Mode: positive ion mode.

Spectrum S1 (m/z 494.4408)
[71.0850 100.0] C5H11+; [85.1006 94.5] C6H13+; [57.0694 49.6] C4H9+; [103.0747 33.4] C5H11O2+; [111.1162 31.4] C8H15+; [125.1320 22.1] C9H17+; [97.1006 16.7] C7H13+; [59.0487 16.3] C3H7O+; [99.1163 14.7] C7H15+; [113.1320 12.2] C8H17+
Result: Likely formula C27H56O6 ([M+NH4]+, ion C27H60NO6+). Likely class: Organooxygen compounds. tR 11.0 min.
Structure candidates for C27H56O6 [M+NH4]+, most likely first: 0.19 CCCCCCCCCCCCOCC(C)OCC(C)OCC(C)OCC(C)OCC(C)O (in silico); 0.12 CCCCCCCCCCCCOC(C)COC(C)COC(C)COC(C)COC(C)CO; 0.69 not listed

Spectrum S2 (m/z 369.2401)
[187.0359 100.0] C4H12O6P+; [98.9836 50.1] H4O4P+; [89.0592 16.2] C4H9O2+; [71.0851 14.9] C5H11+; [85.1007 12.8] C6H13+; [57.0695 7.9] C4H9+; [124.9993 5.4] C2H6O4P+; [369.2408 4.9] precursor; [116.9942 4.3]; [169.0250 2.5]
Result: Likely formula C17H37O6P ([M+H]+, ion C17H38O6P+). Likely class: Organic phosphoric acids and derivatives. tR 9.3 min.
Structure candidates for C17H37O6P [M+H]+, most likely first: 0.23 2-(2-tridecoxyethoxy)ethyl dihydrogen phosphate, CCCCCCCCCCCCCOCCOCCOP(=O)(O)O; 0.13 2-[2-(11-methyldodecoxy)ethoxy]ethyl dihydrogen phosphate, CC(C)CCCCCCCCCCOCCOCCOP(=O)(O)O; 0.64 not listed

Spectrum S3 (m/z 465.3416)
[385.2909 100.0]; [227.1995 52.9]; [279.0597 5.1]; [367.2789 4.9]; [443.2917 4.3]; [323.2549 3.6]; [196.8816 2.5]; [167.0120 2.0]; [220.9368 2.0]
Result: No annotation. tR 9.8 min.

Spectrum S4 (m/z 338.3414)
[338.3405 100.0] precursor; [303.3035 47.3] C22H39+ (loss of H2O + NH3); [321.3139 43.0] C22H41O+ (loss of NH3); [97.1006 35.7] C7H13+; [83.0850 28.3] C6H11+; [111.1162 25.1] C8H15+; [135.1162 24.2] C10H15+; [149.1319 22.5] C11H17+; [114.0907 22.4] C6H12NO+; [95.0849 21.2] C7H11+
Result: FA 22:1 amide, C22H43NO, [M+H]+ (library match). Double-bond position and branching are not determined. Compound class: fatty acid amide. tR 11.5 min.

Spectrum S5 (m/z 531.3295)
[124.9992 100.0] C2H6O4P+; [169.0253 80.6] C4H10O5P+; [133.0853 39.0]; [89.0591 37.8] C4H9O2+; [363.1400 25.5] C12H28O10P+; [213.0513 22.8] C6H14O6P+; [71.0850 22.4] C5H11+; [85.1006 20.0] C6H13+; [257.0775 19.4] C8H18O7P+; [531.3271 19.1] precursor
Result: Likely formula C24H51O10P ([M+H]+, ion C24H52O10P+). Likely class: Organic phosphoric acids and derivatives. tR 9.3 min.
Structure candidates for C24H51O10P [M+H]+, most likely first: 0.21 CCCCCCCCCCCCOCCOCCOCCOCCOCCOCCOP(=O)(O)O (in silico); 0.79 not listed

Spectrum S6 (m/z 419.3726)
[71.0849 100.0] C5H11+; [85.1005 93.2] C6H13+; [57.0694 47.0] C4H9+; [111.1161 31.1] C8H15+; [103.0746 23.2] C5H11O2+; [59.0486 17.7] C3H7O+; [125.1318 15.6] C9H17+; [97.1004 15.1] C7H13+; [69.0693 14.9] C5H9+; [83.0849 11.0] C6H11+
Result: Likely formula C24H50O5 ([M+H]+, ion C24H51O5+). Likely class: Organooxygen compounds. tR 10.8 min.
Structure candidates for C24H50O5 [M+H]+, most likely first: 0.09 CCCCCCCCCCCCOCC(C)OCC(C)OCC(C)OCC(C)O; 0.03 CCCCCCCCCCCCCOCC(C)OCC(C)OCC(C)OCCO (in silico); 0.88 not listed

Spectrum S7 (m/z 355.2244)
[187.0360 100.0] C4H12O6P+; [98.9836 85.7] H4O4P+; [89.0592 65.3] C4H9O2+; [71.0851 36.7] C5H11+; [85.1007 35.0] C6H13+; [124.9993 24.1] C2H6O4P+; [57.0695 20.9] C4H9+; [169.0255 9.7] C4H10O5P+; [97.1007 6.4] C7H13+; [116.9942 6.3]
Result: Likely formula C16H35O6P ([M+H]+, ion C16H36O6P+). Likely class: Organic phosphoric acids and derivatives. tR 9.3 min.
Structure candidates for C16H35O6P [M+H]+, most likely first: 0.46 2-(2-dodecoxyethoxy)ethyl dihydrogen phosphate, CCCCCCCCCCCCOCCOCCOP(=O)(O)O; 0.54 not listed

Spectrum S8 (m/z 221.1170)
[221.1165 100.0] precursor; [165.0541 56.6] C9H9O3+ (loss of C4H8); [179.1062 41.9] C11H15O2+ (loss of C2H2O); [203.1062 5.5] C13H15O2+ (loss of H2O); [193.1219 2.7] C12H17O2+ (loss of CO); [137.0593 1.9]; [57.0695 1.7]; [161.0957 1.6]; [166.0574 1.4]; [180.1094 1.2]
Result: The ion is C13H17O3+. tR 9.4 min.

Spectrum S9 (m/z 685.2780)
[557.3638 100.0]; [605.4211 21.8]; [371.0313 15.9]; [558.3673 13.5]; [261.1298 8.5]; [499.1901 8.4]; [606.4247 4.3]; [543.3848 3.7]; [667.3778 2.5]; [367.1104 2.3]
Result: No confident match or formula. tR 9.3 min.

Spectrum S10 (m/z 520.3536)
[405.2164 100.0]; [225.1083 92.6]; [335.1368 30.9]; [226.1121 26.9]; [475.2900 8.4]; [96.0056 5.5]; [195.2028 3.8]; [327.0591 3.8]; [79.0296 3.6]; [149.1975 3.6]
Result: No confident match or formula. tR 11.2 min.

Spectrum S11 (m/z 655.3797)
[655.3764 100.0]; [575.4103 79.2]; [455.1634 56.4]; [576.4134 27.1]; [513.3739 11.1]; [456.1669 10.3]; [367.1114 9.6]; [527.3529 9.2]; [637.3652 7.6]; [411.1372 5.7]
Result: Not annotated. tR 10.0 min.

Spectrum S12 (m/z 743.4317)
[743.4285 100.0] precursor; [663.4623 74.5] C33H57F2N10O2+ (loss of CHClO2); [543.2154 41.2] C23H32ClF2N7O4+•; [664.4656 37.7] C33H58F2N10O2+•; [601.4263 15.1]; [367.1110 11.6]; [411.1378 11.1]; [544.2188 10.2]; [455.1636 10.0]; [725.4182 9.4] C34H56ClF2N10O3+ (loss of H2O)
Result: C34H58ClF2N10O4+ fits the precursor and fragments; [M+H]+ of C34H57ClF2N10O4. Structure not assigned. tR 10.0 min.

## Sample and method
Source given for the study: environmental samples
Mass spectrometer: LTQ Orbitrap Elite
Study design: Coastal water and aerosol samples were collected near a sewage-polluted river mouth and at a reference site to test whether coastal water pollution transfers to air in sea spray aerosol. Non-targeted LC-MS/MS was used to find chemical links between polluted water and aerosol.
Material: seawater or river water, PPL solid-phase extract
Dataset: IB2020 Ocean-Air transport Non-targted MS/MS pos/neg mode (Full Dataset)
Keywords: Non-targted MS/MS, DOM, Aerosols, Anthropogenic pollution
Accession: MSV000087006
